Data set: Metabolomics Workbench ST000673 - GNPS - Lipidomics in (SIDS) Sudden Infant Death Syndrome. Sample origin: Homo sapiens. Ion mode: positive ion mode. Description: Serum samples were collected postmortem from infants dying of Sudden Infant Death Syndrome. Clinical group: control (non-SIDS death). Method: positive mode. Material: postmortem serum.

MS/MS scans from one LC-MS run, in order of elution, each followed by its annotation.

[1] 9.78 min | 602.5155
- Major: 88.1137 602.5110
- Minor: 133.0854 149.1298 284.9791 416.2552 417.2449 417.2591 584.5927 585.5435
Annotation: No confident match or formula.

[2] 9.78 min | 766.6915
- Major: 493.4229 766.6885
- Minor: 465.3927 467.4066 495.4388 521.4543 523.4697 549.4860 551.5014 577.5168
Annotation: Lipid: TG 44:1 (C47H88O6, [M+NH4]+). Sum composition; the individual chains are not resolved.
Fragment ions: 766.6885 C47H92NO6+ precursor; 577.5168 C37H69O4+; 551.5014 C35H67O4+; 549.4860 C35H65O4+; 523.4697 C33H63O4+; 521.4543 C33H61O4+; 495.4388 C31H59O4+; 493.4229 C31H57O4+; 467.4066 C29H55O4+; 465.3927 C29H53O4+

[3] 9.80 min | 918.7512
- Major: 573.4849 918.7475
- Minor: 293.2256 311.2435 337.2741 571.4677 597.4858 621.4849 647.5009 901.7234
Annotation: [M+NH4]+ of TG 56:9, C59H96O6 (rule-based lipid annotation). Sum composition; the individual chains are not resolved.
Fragment ions: 918.7475 C59H100NO6+ precursor; 901.7234 C59H97O6+ (loss of NH3); 647.5009 C43H67O4+; 621.4849 C41H65O4+; 597.4858 C39H65O4+; 573.4849 C37H65O4+

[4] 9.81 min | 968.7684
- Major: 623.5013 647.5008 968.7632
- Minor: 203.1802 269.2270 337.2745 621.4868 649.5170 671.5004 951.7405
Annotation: Lipid: TG 60:12 (C63H98O6, [M+NH4]+).
Fragment ions: 968.7632 C63H102NO6+ precursor; 951.7405 C63H99O6+ (loss of NH3); 671.5004 C45H67O4+; 649.5170 C43H69O4+; 647.5008 C43H67O4+; 623.5013 C41H67O4+; 621.4868 C41H65O4+; 337.2745 C21H37O3+; 269.2270 C20H29+; 203.1802 C15H23+

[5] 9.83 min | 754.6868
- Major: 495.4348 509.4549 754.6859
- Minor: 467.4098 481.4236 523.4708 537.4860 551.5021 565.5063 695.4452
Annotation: [M+NH4]+ of TG 43:0, C46H88O6 (rule-based lipid annotation).
Fragment ions: 754.6859 C46H92NO6+ precursor; 551.5021 C35H67O4+; 537.4860 C34H65O4+; 523.4708 C33H63O4+; 509.4549 C32H61O4+; 481.4236 C30H57O4+; 467.4098 C29H55O4+

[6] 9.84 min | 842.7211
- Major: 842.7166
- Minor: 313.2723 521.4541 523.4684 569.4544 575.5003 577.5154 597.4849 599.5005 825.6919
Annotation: triacylglycerol; TG 50:5; C53H92O6; [M+NH4]+.
Fragment ions: 842.7166 C53H96NO6+ precursor; 825.6919 C53H93O6+ (loss of NH3); 599.5005 C39H67O4+; 597.4849 C39H65O4+; 577.5154 C37H69O4+; 575.5003 C37H67O4+; 569.4544 C37H61O4+; 523.4684 C33H63O4+; 521.4541 C33H61O4+; 313.2723 C19H37O3+

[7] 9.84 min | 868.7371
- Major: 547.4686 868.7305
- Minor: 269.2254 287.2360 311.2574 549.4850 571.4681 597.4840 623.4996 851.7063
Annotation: Lipid: TG 52:6 (C55H94O6, [M+NH4]+). Sum composition; the individual chains are not resolved.
Fragment ions: 868.7305 C55H98NO6+ precursor; 851.7063 C55H95O6+ (loss of NH3); 623.4996 C41H67O4+; 597.4840 C39H65O4+; 571.4681 C37H63O4+; 549.4850 C35H65O4+; 547.4686 C35H63O4+; 311.2574 C19H35O3+; 287.2360 C20H31O+; 269.2254 C20H29+

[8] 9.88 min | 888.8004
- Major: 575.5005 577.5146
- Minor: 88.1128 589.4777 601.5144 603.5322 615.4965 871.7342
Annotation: The ion is C56H106NO6+. Estimated probability 0.91.
Fragment ions: 603.5322 C39H71O4+; 601.5144 C39H69O4+; 577.5146 C37H69O4+; 575.5005 C37H67O4+

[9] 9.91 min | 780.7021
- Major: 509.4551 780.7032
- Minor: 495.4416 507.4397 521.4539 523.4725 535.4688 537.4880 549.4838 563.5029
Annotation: Level 3: TG 45:1 | C48H90O6 | [M+NH4]+. Sum composition; the individual chains are not resolved.
Fragment ions: 780.7032 C48H94NO6+ precursor; 563.5029 C36H67O4+; 549.4838 C35H65O4+; 537.4880 C34H65O4+; 535.4688 C34H63O4+; 523.4725 C33H63O4+; 521.4539 C33H61O4+; 509.4551 C32H61O4+; 507.4397 C32H59O4+; 495.4416 C31H59O4+

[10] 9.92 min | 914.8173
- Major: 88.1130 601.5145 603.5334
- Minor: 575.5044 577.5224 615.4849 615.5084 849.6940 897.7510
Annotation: The ion is C58H108NO6+. Likely class: Glycerolipids. Estimated probability 0.99.
Fragment ions: 603.5334 C39H71O4+; 601.5145 C39H69O4+

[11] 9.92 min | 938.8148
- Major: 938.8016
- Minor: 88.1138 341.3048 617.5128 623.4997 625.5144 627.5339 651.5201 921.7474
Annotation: The ion is C60H108NO6+. Estimated probability 0.98.
Fragment ions: 627.5339 C41H71O4+; 625.5144 C41H69O4+; 623.4997 C41H67O4+; 617.5128 C39H69O5+; 341.3048 C21H41O3+

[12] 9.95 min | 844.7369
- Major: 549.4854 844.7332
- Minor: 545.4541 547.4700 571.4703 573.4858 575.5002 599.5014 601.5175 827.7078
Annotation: triacylglycerol; TG 50:4; C53H94O6; [M+NH4]+.
Fragment ions: 844.7332 C53H98NO6+ precursor; 827.7078 C53H95O6+ (loss of NH3); 601.5175 C39H69O4+; 599.5014 C39H67O4+; 575.5002 C37H67O4+; 573.4858 C37H65O4+; 571.4703 C37H63O4+; 549.4854 C35H65O4+; 547.4700 C35H63O4+; 545.4541 C35H61O4+

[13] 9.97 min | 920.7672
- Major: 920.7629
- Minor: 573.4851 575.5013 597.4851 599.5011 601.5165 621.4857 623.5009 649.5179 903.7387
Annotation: [M+NH4]+ of TG 56:8, C59H98O6 (rule-based lipid annotation). Sum composition; the individual chains are not resolved.
Fragment ions: 920.7629 C59H102NO6+ precursor; 903.7387 C59H99O6+ (loss of NH3); 649.5179 C43H69O4+; 623.5009 C41H67O4+; 621.4857 C41H65O4+; 601.5165 C39H69O4+; 599.5011 C39H67O4+; 597.4851 C39H65O4+; 575.5013 C37H67O4+; 573.4851 C37H65O4+

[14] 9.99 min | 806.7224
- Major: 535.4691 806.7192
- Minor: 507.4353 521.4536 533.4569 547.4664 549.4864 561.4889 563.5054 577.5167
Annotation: Lipid: TG 47:2 (C50H92O6, [M+NH4]+). Sum composition; the individual chains are not resolved.
Fragment ions: 806.7192 C50H96NO6+ precursor; 577.5167 C37H69O4+; 563.5054 C36H67O4+; 561.4889 C36H65O4+; 549.4864 C35H65O4+; 535.4691 C34H63O4+; 533.4569 C34H61O4+; 521.4536 C33H61O4+

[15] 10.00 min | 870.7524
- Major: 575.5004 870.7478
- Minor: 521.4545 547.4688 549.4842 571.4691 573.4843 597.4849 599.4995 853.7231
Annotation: Level 3: TG 52:5 | C55H96O6 | [M+NH4]+. Sum composition; the individual chains are not resolved.
Fragment ions: 870.7478 C55H100NO6+ precursor; 853.7231 C55H97O6+ (loss of NH3); 599.4995 C39H67O4+; 597.4849 C39H65O4+; 575.5004 C37H67O4+; 573.4843 C37H65O4+; 571.4691 C37H63O4+; 549.4842 C35H65O4+; 547.4688 C35H63O4+; 521.4545 C33H61O4+

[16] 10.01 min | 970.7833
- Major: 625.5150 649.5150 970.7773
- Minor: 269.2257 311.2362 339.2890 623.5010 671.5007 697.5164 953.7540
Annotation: Level 3: TG 60:11 | C63H100O6 | [M+NH4]+.
Fragment ions: 970.7773 C63H104NO6+ precursor; 953.7540 C63H101O6+ (loss of NH3); 697.5164 C47H69O4+; 671.5007 C45H67O4+; 649.5150 C43H69O4+; 625.5150 C41H69O4+; 623.5010 C41H67O4+; 339.2890 C21H39O3+; 311.2362 C22H31O+; 269.2257 C20H29+

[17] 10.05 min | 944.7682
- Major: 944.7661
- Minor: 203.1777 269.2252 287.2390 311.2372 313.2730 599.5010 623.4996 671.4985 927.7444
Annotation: Lipid: TG 58:10 (C61H98O6, [M+NH4]+).
Fragment ions: 944.7661 C61H102NO6+ precursor; 927.7444 C61H99O6+ (loss of NH3); 671.4985 C45H67O4+; 623.4996 C41H67O4+; 599.5010 C39H67O4+; 313.2730 C19H37O3+; 311.2372 C22H31O+; 287.2390 C20H31O+; 269.2252 C20H29+; 203.1777 C15H23+

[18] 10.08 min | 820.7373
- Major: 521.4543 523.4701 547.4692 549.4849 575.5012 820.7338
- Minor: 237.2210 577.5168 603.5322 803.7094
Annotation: Level 3: TG 48:2 | C51H94O6 | [M+NH4]+. Sum composition; the individual chains are not resolved.
Fragment ions: 820.7338 C51H98NO6+ precursor; 803.7094 C51H95O6+ (loss of NH3); 603.5322 C39H71O4+; 577.5168 C37H69O4+; 575.5012 C37H67O4+; 549.4849 C35H65O4+; 547.4692 C35H63O4+; 523.4701 C33H63O4+; 521.4543 C33H61O4+

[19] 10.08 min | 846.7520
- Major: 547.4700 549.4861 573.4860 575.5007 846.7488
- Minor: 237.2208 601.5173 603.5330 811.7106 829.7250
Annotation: Level 3: TG 50:3 | C53H96O6 | [M+NH4]+. Sum composition; the individual chains are not resolved.
Fragment ions: 846.7488 C53H100NO6+ precursor; 829.7250 C53H97O6+ (loss of NH3); 601.5173 C39H69O4+; 575.5007 C37H67O4+; 573.4860 C37H65O4+; 549.4861 C35H65O4+; 547.4700 C35H63O4+

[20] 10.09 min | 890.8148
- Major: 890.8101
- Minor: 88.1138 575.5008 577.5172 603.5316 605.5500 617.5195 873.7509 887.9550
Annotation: C56H108NO6+; most likely C56H104O6 as [M+NH4]+. No structure assigned. Estimated probability 1.00.
Fragment ions: 890.8101 C56H108NO6+ precursor; 603.5316 C39H71O4+; 577.5172 C37H69O4+; 575.5008 C37H67O4+

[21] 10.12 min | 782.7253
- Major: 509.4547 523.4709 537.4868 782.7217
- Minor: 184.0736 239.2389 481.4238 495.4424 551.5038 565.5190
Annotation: triacylglycerol; TG 45:0; C48H92O6; [M+NH4]+. Sum composition; the individual chains are not resolved.
Fragment ions: 782.7217 C48H96NO6+ precursor; 565.5190 C36H69O4+; 551.5038 C35H67O4+; 537.4868 C34H65O4+; 523.4709 C33H63O4+; 509.4547 C32H61O4+; 495.4424 C31H59O4+; 481.4238 C30H57O4+

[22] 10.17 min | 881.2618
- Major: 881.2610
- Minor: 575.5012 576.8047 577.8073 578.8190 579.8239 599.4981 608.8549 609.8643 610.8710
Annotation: Unknown.

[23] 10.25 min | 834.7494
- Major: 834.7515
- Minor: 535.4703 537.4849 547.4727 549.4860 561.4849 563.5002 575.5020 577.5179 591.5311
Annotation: Level 3: TG 49:2 | C52H96O6 | [M+NH4]+. Sum composition; the individual chains are not resolved.
Fragment ions: 834.7515 C52H100NO6+ precursor; 591.5311 C38H71O4+; 577.5179 C37H69O4+; 575.5020 C37H67O4+; 563.5002 C36H67O4+; 561.4849 C36H65O4+; 549.4860 C35H65O4+; 547.4727 C35H63O4+; 537.4849 C34H65O4+; 535.4703 C34H63O4+

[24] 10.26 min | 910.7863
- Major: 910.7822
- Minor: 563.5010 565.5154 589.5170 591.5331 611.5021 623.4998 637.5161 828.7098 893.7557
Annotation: The ion is C58H104NO6+. Estimated probability 0.99.
Fragment ions: 910.7822 C58H104NO6+ precursor; 893.7557 C58H101O6+ (loss of NH3); 828.7098 C52H94NO6+ (loss of C6H10); 637.5161 C42H69O4+; 623.4998 C41H67O4+; 611.5021 C40H67O4+; 591.5331 C38H71O4+; 589.5170 C38H69O4+; 565.5154 C36H69O4+; 563.5010 C36H67O4+

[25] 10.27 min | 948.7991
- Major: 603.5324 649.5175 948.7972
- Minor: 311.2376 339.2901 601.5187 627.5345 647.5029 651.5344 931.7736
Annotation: Level 3: TG 58:8 | C61H102O6 | [M+NH4]+. Sum composition; the individual chains are not resolved.
Fragment ions: 948.7972 C61H106NO6+ precursor; 931.7736 C61H103O6+ (loss of NH3); 651.5344 C43H71O4+; 649.5175 C43H69O4+; 647.5029 C43H67O4+; 627.5345 C41H71O4+; 603.5324 C39H71O4+; 601.5187 C39H69O4+; 339.2901 C21H39O3+; 311.2376 C22H31O+

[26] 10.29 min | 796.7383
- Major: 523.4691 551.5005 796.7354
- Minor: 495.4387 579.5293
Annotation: triacylglycerol; TG 46:0; C49H94O6; [M+NH4]+. Sum composition; the individual chains are not resolved.
Fragment ions: 796.7354 C49H98NO6+ precursor; 551.5005 C35H67O4+; 523.4691 C33H63O4+; 495.4387 C31H59O4+

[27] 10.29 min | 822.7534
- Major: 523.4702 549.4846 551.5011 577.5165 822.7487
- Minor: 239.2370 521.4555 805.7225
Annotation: triacylglycerol; TG 48:1; C51H96O6; [M+NH4]+. Sum composition; the individual chains are not resolved.
Fragment ions: 822.7487 C51H100NO6+ precursor; 577.5165 C37H69O4+; 551.5011 C35H67O4+; 549.4846 C35H65O4+; 523.4702 C33H63O4+

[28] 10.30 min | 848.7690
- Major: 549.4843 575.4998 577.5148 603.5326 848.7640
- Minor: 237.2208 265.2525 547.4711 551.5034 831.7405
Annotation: Lipid: TG 50:2 (C53H98O6, [M+NH4]+). Only the total of carbons and double bonds is known.
Fragment ions: 848.7640 C53H102NO6+ precursor; 831.7405 C53H99O6+ (loss of NH3); 603.5326 C39H71O4+; 577.5148 C37H69O4+; 575.4998 C37H67O4+; 551.5034 C35H67O4+; 549.4843 C35H65O4+; 265.2525 C18H33O+

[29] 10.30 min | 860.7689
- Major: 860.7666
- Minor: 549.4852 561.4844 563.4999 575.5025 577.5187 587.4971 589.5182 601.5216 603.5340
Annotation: [M+NH4]+ of TG 51:3, C54H98O6 (rule-based lipid annotation). Sum composition; the individual chains are not resolved.
Fragment ions: 860.7666 C54H102NO6+ precursor; 603.5340 C39H71O4+; 601.5216 C39H69O4+; 589.5182 C38H69O4+; 577.5187 C37H69O4+; 575.5025 C37H67O4+; 563.4999 C36H67O4+; 561.4844 C36H65O4+; 549.4852 C35H65O4+

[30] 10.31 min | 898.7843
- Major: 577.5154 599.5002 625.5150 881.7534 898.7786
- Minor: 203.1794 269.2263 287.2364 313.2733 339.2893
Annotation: Level 3: TG 54:5 | C57H100O6 | [M+NH4]+. Only the total of carbons and double bonds is known.
Fragment ions: 898.7786 C57H104NO6+ precursor; 881.7534 C57H101O6+ (loss of NH3); 625.5150 C41H69O4+; 599.5002 C39H67O4+; 577.5154 C37H69O4+; 339.2893 C21H39O3+; 313.2733 C19H37O3+; 287.2364 C20H31O+; 269.2263 C20H29+; 203.1794 C15H23+

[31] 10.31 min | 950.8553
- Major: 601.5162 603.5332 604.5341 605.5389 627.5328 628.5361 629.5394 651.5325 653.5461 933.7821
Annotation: Unassigned.

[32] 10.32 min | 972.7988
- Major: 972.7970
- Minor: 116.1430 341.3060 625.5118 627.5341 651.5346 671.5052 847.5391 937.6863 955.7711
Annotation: The ion is C63H106NO6+. Likely class: Glycerolipids. Estimated probability 0.91.
Fragment ions: 972.7970 C63H106NO6+ precursor; 955.7711 C63H103O6+ (loss of NH3); 671.5052 C45H67O4+; 651.5346 C43H71O4+; 627.5341 C41H71O4+; 341.3060 C21H41O3+

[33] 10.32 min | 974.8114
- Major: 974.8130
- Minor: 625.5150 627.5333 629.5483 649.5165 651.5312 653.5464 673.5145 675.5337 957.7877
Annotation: Level 3: TG 60:9 | C63H104O6 | [M+NH4]+. Only the total of carbons and double bonds is known.
Fragment ions: 974.8130 C63H108NO6+ precursor; 957.7877 C63H105O6+ (loss of NH3); 675.5337 C45H71O4+; 673.5145 C45H69O4+; 653.5464 C43H73O4+; 651.5312 C43H71O4+; 649.5165 C43H69O4+; 629.5483 C41H73O4+; 627.5333 C41H71O4+; 625.5150 C41H69O4+

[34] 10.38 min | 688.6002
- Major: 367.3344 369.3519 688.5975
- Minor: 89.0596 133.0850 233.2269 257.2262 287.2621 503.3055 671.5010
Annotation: [M+NH4]+ of CE 20:5, C47H74O2 (rule-based lipid annotation). The chain is known only by its carbons and double bonds.
Fragment ions: 688.5975 C47H78NO2+ precursor; 369.3519 C27H45+; 367.3344 C27H43+

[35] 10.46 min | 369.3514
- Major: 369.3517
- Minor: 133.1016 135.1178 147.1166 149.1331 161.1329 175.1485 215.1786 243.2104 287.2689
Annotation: The ion is C27H45+. Likely class: Steroids and steroid derivatives. Estimated probability 1.00.
Fragment ions: 369.3517 C27H45+ precursor; 243.2104 C18H27+; 215.1786 C16H23+; 175.1485 C13H19+; 161.1329 C12H17+; 149.1331 C11H17+; 147.1166 C11H15+; 135.1178 C10H15+; 133.1016 C10H13+

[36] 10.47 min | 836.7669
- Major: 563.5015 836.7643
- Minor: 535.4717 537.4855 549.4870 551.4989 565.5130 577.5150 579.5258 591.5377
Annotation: Lipid: TG 49:1 (C52H98O6, [M+NH4]+).
Fragment ions: 836.7643 C52H102NO6+ precursor; 591.5377 C38H71O4+; 577.5150 C37H69O4+; 563.5015 C36H67O4+; 551.4989 C35H67O4+; 549.4870 C35H65O4+; 537.4855 C34H65O4+; 535.4717 C34H63O4+

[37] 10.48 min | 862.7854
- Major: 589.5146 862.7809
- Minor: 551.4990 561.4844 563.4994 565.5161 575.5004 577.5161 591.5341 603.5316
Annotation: triacylglycerol; TG 51:2; C54H100O6; [M+NH4]+. Only the total of carbons and double bonds is known.
Fragment ions: 862.7809 C54H104NO6+ precursor; 603.5316 C39H71O4+; 591.5341 C38H71O4+; 589.5146 C38H69O4+; 577.5161 C37H69O4+; 575.5004 C37H67O4+; 565.5161 C36H69O4+; 563.4994 C36H67O4+; 561.4844 C36H65O4+; 551.4990 C35H67O4+

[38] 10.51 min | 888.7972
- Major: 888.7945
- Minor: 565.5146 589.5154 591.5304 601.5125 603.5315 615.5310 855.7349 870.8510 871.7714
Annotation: Lipid: TG 53:3 (C56H102O6, [M+NH4]+).
Fragment ions: 888.7945 C56H106NO6+ precursor; 871.7714 C56H103O6+ (loss of NH3); 615.5310 C40H71O4+; 603.5315 C39H71O4+; 591.5304 C38H71O4+; 589.5154 C38H69O4+; 565.5146 C36H69O4+
